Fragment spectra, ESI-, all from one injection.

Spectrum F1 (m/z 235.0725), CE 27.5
59.0139/122 C2H3O2-
61.9886/72
72.0093/154 C2H2NO2-
80.9652/117
83.0502/70 C5H7O-
86.0250/147 C3H4NO2-
92.0508/508 C6H6N-
118.0664/77 C8H8N-
120.0457/181 C7H6NO-
127.0403/77 C6H7O3-
128.0509/72 C9H6N-
131.0378/290 C8H5NO-•
134.0615/139 C8H8NO-
144.0457/430 C9H6NO- loss of C2H5NO3
146.0250/222
146.0614/318 C9H8NO- loss of C2H3NO3
148.0407/999 C8H6NO2- loss of C3H5NO2
173.0721/298 C10H9N2O- loss of CH2O3
190.0513/195 C10H8NO3- loss of CH3NO
199.0252/65
217.0621/112 C11H9N2O3- loss of H2O
235.0726/831 C11H11N2O4- precursor
Annotation: Ion C11H11N2O4-, likely [M-H]- of C11H12N2O4; structure open. Estimated probability 0.99.

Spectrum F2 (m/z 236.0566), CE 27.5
73.0295/30
134.0250/21
162.0199/329
163.0276/999 C8H5NO3-•
164.0311/24
204.0301/119 C10H6NO4- loss of CH4O
236.0565/347 C11H10NO5- precursor
Annotation: The ion is C11H10NO5-. Likely class: Indoles and derivatives. Estimated probability 1.00.

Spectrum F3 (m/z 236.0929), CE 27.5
58.0298/221 C2H4NO-
70.0299/116 C3H4NO-
72.0090/48 C2H2NO2-
106.0425/201 C7H6O-•
108.0219/69
119.0503/94 C8H7O- (piece *Cc1ccc(OC)cc1)
138.0323/22
177.0559/247 C10H9O3- (piece *C(Cc1ccc(OC)cc1)C(=O)O)
192.1025/45 C11H14NO2- loss of CO2
194.0824/999 C10H12NO3- loss of C2H2O
195.0864/29
236.0930/450 C12H14NO4- precursor
Annotation: N-Acetyl-O-methyltyrosine, C12H15NO4, [M-H]-, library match (level 2). SMILES COc1ccc(CC(NC(C)=O)C(=O)O)cc1. Belongs to Organic acids and derivatives > Carboxylic acids and derivatives. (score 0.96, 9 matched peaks).

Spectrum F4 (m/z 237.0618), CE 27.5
55.0187/72 C3H3O-
57.0345/78 C3H5O-
59.0139/299 C2H3O2-
65.0033/94 C4HO-
71.0139/517 C3H3O2-
72.9932/108 C2HO3-
73.0295/140 C3H5O2-
75.0089/178 C2H3O3-
83.0140/230 C4H3O2-
85.0296/999 C4H5O2-
87.0090/111 C3H3O3-
99.0091/97 C4H3O3-
101.0246/332 C4H5O3-
111.0088/128 C5H3O3-
113.0249/122 C5H5O3-
115.0039/412 C4H3O4-
120.9967/524
125.0244/99 C6H5O3-
161.0458/139 C6H9O5- loss of C2H4O3
192.9546/106
196.0581/63
205.0354/97 C7H9O7- loss of CH4O
Annotation: Ion C8H13O8-, likely [M-H]- of C8H14O8; structure open. Estimated probability 0.97.

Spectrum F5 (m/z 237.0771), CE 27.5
65.0033/21
67.0190/18
68.9983/27
71.0138/25
72.9930/32 C2HO3-
83.0139/31 C4H3O2-
87.0090/19
96.9933/24
110.0012/42
111.0090/224 C5H3O3-
124.0164/87 C6H4O3-•
125.0245/50 C6H5O3-
127.0038/118 C5H3O4-
136.9882/152
139.0040/246
140.0117/367 C6H4O4-•
154.9988/35
164.9831/20
168.0066/699 C7H4O5-•
169.0137/41 C7H5O5- loss of C5H8
193.0871/117 C11H13O3- loss of CO2
237.0770/999 C12H13O5- precursor
Annotation: Ion C12H13O5-, likely [M-H]- of C12H14O5; structure open. Likely class: Benzene and substituted derivatives. Estimated probability 0.99.
Chance of each structure for C12H14O5 [M-H]-: 3-methylbut-2-enyl 3,4,5-trihydroxybenzoate, CC(C)=CCOC(=O)c1cc(O)c(O)c(O)c1: 0.33; not listed: 0.67

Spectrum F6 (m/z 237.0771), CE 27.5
59.0140/16
65.0033/35 C4HO-
67.0190/20
68.9983/24
71.0139/30 C3H3O2-
72.9932/33 C2HO3-
83.0140/36 C4H3O2-
87.0090/16
110.0014/34
111.0089/210 C5H3O3-
124.0168/83 C6H4O3-•
127.0038/100 C5H3O4-
136.9883/174
139.0040/222
140.0118/376 C6H4O4-•
154.9988/35
168.0066/733 C7H4O5-•
169.0114/22
176.0117/16
219.0667/28
237.0771/999 C12H13O5- precursor
Annotation: Ion C12H13O5-, likely [M-H]- of C12H14O5; structure open. Likely class: Benzene and substituted derivatives. Estimated probability 0.99.
Chance of each structure for C12H14O5 [M-H]-: 3-methylbut-2-enyl 3,4,5-trihydroxybenzoate, CC(C)=CCOC(=O)c1cc(O)c(O)c(O)c1: 0.33; not listed: 0.67

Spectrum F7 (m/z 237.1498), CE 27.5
50.0760/21
59.0139/192 C2H3O2-
80.0266/33 C5H4O-•
81.0347/45 C5H5O-
121.0295/32 C7H5O2-
123.0816/50 C8H11O-
125.0974/102 C8H13O-
137.0976/39 C9H13O-
165.1286/94 C11H17O- loss of C3H4O2
178.0999/26 C11H14O2-•
179.1084/155 C11H15O2- loss of C3H6O
237.1497/999 C14H21O3- precursor
Annotation: Ion C14H21O3-, likely [M-H]- of C14H22O3; structure open. Estimated probability 0.96.
Chance of each structure for C14H22O3 [M-H]-: 1a,1b-dihomo-jasmonic acid, CCC=CCC1C(=O)CCC1CCCC(=O)O: 0.47; 2-(3-oxo-2-pent-1-enylcycloheptyl)acetic acid, CCCC=CC1C(=O)CCCCC1CC(=O)O: 0.04; not listed: 0.49

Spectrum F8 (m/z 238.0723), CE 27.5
58.0298/90 C2H4NO-
107.0505/22
122.0374/97
123.0453/716 C7H7O2-
125.0244/29
135.0454/53 C8H7O2-
169.0143/20
194.0823/999 C10H12NO3- loss of CO2
195.0854/40
238.0723/34 C11H12NO5- precursor
Annotation: The ion is C11H12NO5-. Estimated probability 0.99.

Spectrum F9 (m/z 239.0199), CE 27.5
69.0639/52
95.0139/27
107.0141/23
123.0090/50
124.0170/72
125.0244/53 C6H5O3-
135.0092/73
139.0400/20
152.0116/313 C7H4O4-•
163.0039/211
167.0352/145 C8H7O4- loss of C2O3
169.0145/34
170.0175/21
178.9990/46
180.0066/999
181.0097/25
195.0299/81 C9H7O5- loss of CO2
206.9935/181
239.0198/581 C10H7O7- precursor
Annotation: Ion C10H7O7-, likely [M-H]- of C10H8O7; structure open. Estimated probability 0.99.

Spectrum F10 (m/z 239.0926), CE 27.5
59.0138/999 C2H3O2-
81.0348/24 C5H5O-
95.0504/23 C6H7O-
97.0660/24 C6H9O-
109.0662/38
135.0819/33 C9H11O-
141.0560/103
151.1129/30 C10H15O- loss of C2O4
177.0924/38 C11H13O2- loss of CH2O3
195.1028/358 C11H15O3- loss of CO2
239.0927/250 C12H15O5- precursor
Annotation: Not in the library, but it fragments like 12-hydroxyjasmonic acid (O=C(O)CC1CCC(=O)C1CC=CCCO) offset by +13.9793 = +O -H2. (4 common, 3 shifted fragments) Likely C12H16O5, observed as [M-H]-. Likely change: CH2 oxidized to a carbonyl. Treat the relationship as a lead only. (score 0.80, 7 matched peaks).

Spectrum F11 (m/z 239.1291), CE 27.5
101.0609/82 C5H9O2-
109.0660/53 C7H9O-
111.0818/47 C7H11O-
139.0403/146 C7H7O3-
154.0637/348 C8H10O3-•
167.1443/104 C11H19O- loss of C2O3
179.1079/59 C11H15O2- loss of C2H4O2
182.0584/35
195.1391/999 C12H19O2- loss of CO2
196.1425/46
239.1289/57 C13H19O4- precursor
Annotation: Ion C13H19O4-, likely [M-H]- of C13H20O4; structure open. Estimated probability 0.99.
Chance of each structure for C13H20O4 [M-H]-: CC(C)CC(=O)C1=C(O)C(CC(C)C)OC1=O: 0.07; CC(C)(C)C(=O)C1(O)OC(=O)C=C1C(C)(C)C (in silico): 0.07; not listed: 0.86

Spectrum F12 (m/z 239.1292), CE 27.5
59.0138/29
177.1285/27
195.1391/999 C12H19O2- loss of CO2
196.1426/46
223.0285/28
239.1293/82 C13H19O4- precursor
Annotation: Ion C13H19O4-, likely [M-H]- of C13H20O4; structure open. Estimated probability 0.98.

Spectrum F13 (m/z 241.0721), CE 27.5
125.0245/66 C6H5O3-
137.0246/56 C7H5O3-
139.0038/58
141.0198/32
153.0196/183 C7H5O4- loss of C4H8O2
154.0275/91
165.0194/74 C8H5O4- loss of C3H8O2
167.0353/33
169.0148/37
169.0509/161 C8H9O4- loss of C3H4O2
181.0144/566 C8H5O5- loss of C3H8O
193.0143/258 C9H5O5- loss of C2H8O
195.0300/118 C9H7O5- loss of C2H6O
196.0379/231 C9H8O5-•
207.0305/37
208.0380/118 C10H8O5-•
211.0251/465 C9H7O6- loss of C2H6
211.0605/168 C10H11O5- loss of CH2O
225.0407/39
226.0486/999 C10H10O6-•
227.0526/36
241.0719/589 C11H13O6- precursor
Annotation: Ion C11H13O6-, likely [M-H]- of C11H14O6; structure open. Estimated probability 0.99.

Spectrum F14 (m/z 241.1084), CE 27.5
57.0344/31
59.0139/999 C2H3O2-
99.0455/20
119.0867/39
125.0249/22
137.0973/76 C9H13O-
169.0145/26
179.1081/47 C11H15O2- loss of CH2O3
181.0871/170 C10H13O3- loss of C2H4O2
197.1186/400 C11H17O3- loss of CO2
241.1086/147 C12H17O5- precursor
Annotation: The ion is C12H17O5-. Estimated probability 1.00.

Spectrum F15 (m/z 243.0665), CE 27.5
69.0346/529 C4H5O-
79.0190/102 C5H3O-
81.0347/58 C5H5O-
85.0044/50
85.0297/89 C4H5O2-
95.0139/163 C5H3O2-
97.0295/328 C5H5O2-
107.0141/211
107.0503/49 C7H7O-
108.0219/999 C6H4O2-•
109.0298/468 C6H5O2-
121.0297/392 C7H5O2-
123.0089/204
125.0247/380 C6H5O3-
135.0089/699
137.0246/623 C7H5O3-
152.0117/828 C7H4O4-•
169.0652/113 C12H9O- loss of C2H2O3
197.0610/627 C13H9O2- loss of CH2O2
213.0559/154 C13H9O3- loss of CH2O
215.0713/79 C13H11O3- loss of CO
243.0661/499 C14H11O4- precursor
Annotation: The ion is C14H11O4-. Likely class: Benzene and substituted derivatives. Estimated probability 1.00.

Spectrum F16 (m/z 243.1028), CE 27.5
93.0347/42 C6H5O-
106.0426/99
108.0219/40
122.0375/659 C7H6O2-•
137.0250/59 C7H5O3-
137.0610/998 C8H9O2-
138.0325/39
154.0275/28
243.1027/999 C15H15O3- precursor
Annotation: Ion C15H15O3-, likely [M-H]- of C15H16O3; structure open. Likely class: Stilbenes. Estimated probability 1.00.
Chance of each structure for C15H16O3 [M-H]-: Batatasin IV, COc1cc(O)cc(CCc2ccccc2O)c1: 0.22; not listed: 0.78

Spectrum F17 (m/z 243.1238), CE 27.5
71.0501/21 C4H7O-
97.0297/22 C5H5O2-
97.0657/18
99.0089/98 C4H3O3-
111.0090/17
125.0972/26 C8H13O-
143.0507/15
163.0400/18
163.1130/55 C11H15O- loss of CH4O4
171.0451/30
173.0239/19
181.1236/208 C11H17O2- loss of CH2O3
187.0399/26
197.1188/29 C11H17O3- loss of CH2O2
199.0404/83
199.1342/435 C11H19O3- loss of CO2
201.0191/69
207.1027/234 C12H15O3- loss of 2 H2O
215.0350/31
225.1133/465 C12H17O4- loss of H2O
226.1160/20
243.1238/999 C12H19O5- precursor
Annotation: Tentative: 4-Oxododecanedioic acid (C12H20O5, [M-H]-), O=C(O)CCCCCCCC(=O)CCC(=O)O, or a close isomer. Shorthand FA 12:2;O3. (Organic acids and derivatives / Keto acids and derivatives). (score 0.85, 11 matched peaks).

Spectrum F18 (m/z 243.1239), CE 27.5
59.0137/35 C2H3O2- acetate or sugar cross-ring ion
71.0501/48 C4H7O-
97.0297/69 C5H5O2-
99.0089/240 C4H3O3- (piece *C(=O)CCC(=O)O)
110.0375/21
125.0975/64 C8H13O-
142.0273/21
155.1442/24 C10H19O- loss of C2O4
163.1132/106 C11H15O- loss of CH4O4
181.1237/258 C11H17O2- loss of CH2O3
199.1341/217 C11H19O3- loss of CO2
207.1028/485 C12H15O3- loss of 2 H2O
208.1066/23
225.1134/999 C12H17O4- loss of H2O
226.1174/28
243.1238/853 C12H19O5- precursor
Annotation: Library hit: 4-Oxododecanedioic acid; C12H20O5; [M-H]-; O=C(O)CCCCCCCC(=O)CCC(=O)O. Compound class: Keto acids and derivatives. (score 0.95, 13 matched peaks).

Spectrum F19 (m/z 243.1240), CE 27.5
59.0139/581 C2H3O2-
72.9932/110 C2HO3-
85.0661/24
93.0348/22
107.0868/38
125.0246/38
125.0974/20
135.0454/77
139.1130/37
151.1131/36
155.1082/39
169.0146/28
179.0350/41
183.1028/630 C10H15O3- loss of C2H4O2
184.1058/21
199.1341/44 C11H19O3- loss of CO2
201.1134/999 C10H17O4- loss of C2H2O
202.1167/33
243.1239/125 C12H19O5- precursor
Annotation: The ion is C12H19O5-. Estimated probability 1.00.

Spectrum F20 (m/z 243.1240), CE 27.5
57.0344/54 C3H5O-
59.0138/729 C2H3O2-
73.0294/52 C3H5O2-
79.9574/18
85.0043/17
94.0297/18
111.0086/32 C5H3O3-
124.0402/21
139.1131/526 C9H15O-
140.1167/23
155.1080/34 C9H15O2- loss of C3H4O3
163.1133/30 C11H15O- loss of CH4O4
165.0925/25
181.1237/333 C11H17O2- loss of CH2O3
183.1028/687 C10H15O3- loss of C2H4O2
184.1060/36
187.0032/17
199.1341/211 C11H19O3- loss of CO2
201.1137/73 C10H17O4- loss of C2H2O
207.1027/56 C12H15O3- loss of 2 H2O
225.1130/284 C12H17O4- loss of H2O
243.1239/999 C12H19O5- precursor
Annotation: The ion is C12H19O5-. Estimated probability 1.00.

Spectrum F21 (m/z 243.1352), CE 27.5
58.0298/691 C2H4NO-
59.0139/16
74.0249/24
82.0300/29 C4H4NO-
84.0456/121 C4H6NO-
100.0769/16
114.0926/77 C6H12NO-
124.0408/16
127.0881/30 C6H11N2O-
128.0356/102 C5H6NO3-
140.1082/68 C8H14NO-
143.0145/14
155.1191/24
157.1348/313 C8H17N2O- loss of C3H2O3
183.1141/691 C9H15N2O2- loss of C2H4O2
184.1171/17
199.1455/163 C10H19N2O2- loss of CO2
201.1246/647 C9H17N2O3- loss of C2H2O
202.1284/15
214.9988/14
243.1353/999 C11H19N2O4- precursor
Annotation: The ion is C11H19N2O4-. Likely class: Carboxylic acids and derivatives. Estimated probability 1.00.

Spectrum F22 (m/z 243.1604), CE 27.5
58.0222/6
85.0045/11
85.9902/6
99.9262/7
124.0408/9
125.0969/6 C8H13O-
169.1231/7 C10H17O2- loss of C3H6O2
181.1609/5 C12H21O- loss of CH2O3
211.1337/60 C12H19O3- loss of CH4O
243.1602/999 C13H23O4- precursor
Annotation: The ion is C13H23O4-. Estimated probability 0.98.

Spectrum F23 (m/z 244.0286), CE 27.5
64.9703/66
65.0033/23
72.0091/139 C2H2NO2-
79.9574/304
80.9652/166
95.9762/676
118.0665/322 C8H8N-
145.0294/26
147.0454/447 C9H7O2- loss of H3NO3S
164.0718/999 C9H10NO2- loss of SO3
165.0751/30
189.0198/42
198.0233/25
203.0723/36
217.0142/64
226.0181/42
244.0285/889 C9H10NO5S- precursor
Annotation: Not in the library, but it fragments like 3-Phenyllactic acid sulfate (O=C(O)C(Cc1ccccc1)OS(=O)(=O)O) offset by -0.9840 = +HN -O. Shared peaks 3, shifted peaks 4. Likely C9H11NO5S, observed as [M-H]-. The formula is firmer than the structure. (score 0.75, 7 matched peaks).

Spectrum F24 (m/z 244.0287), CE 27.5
64.9704/50
72.0092/114 C2H2NO2-
79.9575/248
80.9652/166
95.9763/662
103.0555/19 C8H7-
118.0664/298 C8H8N-
147.0454/410 C9H7O2- loss of H3NO3S
164.0718/916 C9H10NO2- loss of SO3
165.0756/21
198.0226/20
226.0186/62
244.0286/999 C9H10NO5S- precursor
Annotation: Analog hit: 3-Phenyllactic acid sulfate | O=C(O)C(Cc1ccccc1)OS(=O)(=O)O | [M-H]- | delta -0.9840 | +HN -O. (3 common, 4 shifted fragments) Likely C9H11NO5S, observed as [M-H]-. Treat the relationship as a lead only. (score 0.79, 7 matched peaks).

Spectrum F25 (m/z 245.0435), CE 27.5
59.0137/47 C2H3O2-
71.0138/20
78.9591/999 O3P-
94.9250/32
96.9697/106 H2O4P-
101.0245/24
108.9020/44
117.0043/20
119.0353/37
152.9960/701 C3H6O5P- loss of C3H8O3
170.9788/32
171.0065/305 C3H8O6P- loss of C3H6O2
245.0433/692 C6H14O8P- precursor
Annotation: The ion is C6H14O8P-. Estimated probability 1.00.

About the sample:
Organism listed for the study: Persicaria chinensis
Mass spectrometer: Q Exactive
Dataset: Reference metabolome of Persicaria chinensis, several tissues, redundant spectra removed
